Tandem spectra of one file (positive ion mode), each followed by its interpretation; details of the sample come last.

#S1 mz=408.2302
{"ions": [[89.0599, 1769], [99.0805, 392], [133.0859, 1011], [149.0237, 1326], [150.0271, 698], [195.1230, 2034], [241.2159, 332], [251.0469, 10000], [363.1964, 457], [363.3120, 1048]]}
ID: C22H35NO4P+; most likely C22H31O4P as [M+NH4]+. No structure assigned. (p = 0.95). Retention time: 11.0 min.
Peak formulas, by exact mass: m/z 251.0469 C12H12O4P+ loss of C10H23N

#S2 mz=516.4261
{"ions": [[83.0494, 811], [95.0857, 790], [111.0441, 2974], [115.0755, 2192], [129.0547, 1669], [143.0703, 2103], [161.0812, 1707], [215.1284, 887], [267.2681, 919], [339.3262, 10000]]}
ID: C29H58NO6+; most likely C29H54O6 as [M+NH4]+. No structure assigned. Likely class: Fatty Acyls. (p = 1.00). Retention time: 11.1 min.
Peak formulas, by exact mass: m/z 339.3262 C22H43O2+ loss of C7H15NO4; m/z 267.2681 C18H35O+; m/z 215.1284 C11H19O4+; m/z 161.0812 C7H13O4+; m/z 143.0703 C7H11O3+; m/z 129.0547 C6H9O3+; m/z 115.0755 C6H11O2+; m/z 111.0441 C6H7O2+; m/z 95.0857 C7H11+; m/z 83.0494 C5H7O+

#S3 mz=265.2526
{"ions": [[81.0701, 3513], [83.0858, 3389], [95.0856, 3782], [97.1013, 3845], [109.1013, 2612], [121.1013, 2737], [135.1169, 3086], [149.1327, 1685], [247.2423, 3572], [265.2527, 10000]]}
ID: The ion is C18H33O+. Likely class: Fatty Acyls. (p = 1.00). Retention time: 11.3 min.
Peak formulas, by exact mass: m/z 265.2527 C18H33O+ (precursor); m/z 247.2423 C18H31+ loss of H2O; m/z 149.1327 C11H17+ loss of C7H16O; m/z 135.1169 C10H15+ loss of C8H18O; m/z 121.1013 C9H13+ loss of C9H20O; m/z 109.1013 C8H13+ loss of C10H20O; m/z 97.1013 C7H13+ loss of C11H20O; m/z 95.0856 C7H11+ loss of C11H22O; m/z 83.0858 C6H11+ loss of C12H22O; m/z 81.0701 C6H9+ loss of C12H24O

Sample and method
Source given for the study: environmental samples
MS platform: Q Exactive
Preparation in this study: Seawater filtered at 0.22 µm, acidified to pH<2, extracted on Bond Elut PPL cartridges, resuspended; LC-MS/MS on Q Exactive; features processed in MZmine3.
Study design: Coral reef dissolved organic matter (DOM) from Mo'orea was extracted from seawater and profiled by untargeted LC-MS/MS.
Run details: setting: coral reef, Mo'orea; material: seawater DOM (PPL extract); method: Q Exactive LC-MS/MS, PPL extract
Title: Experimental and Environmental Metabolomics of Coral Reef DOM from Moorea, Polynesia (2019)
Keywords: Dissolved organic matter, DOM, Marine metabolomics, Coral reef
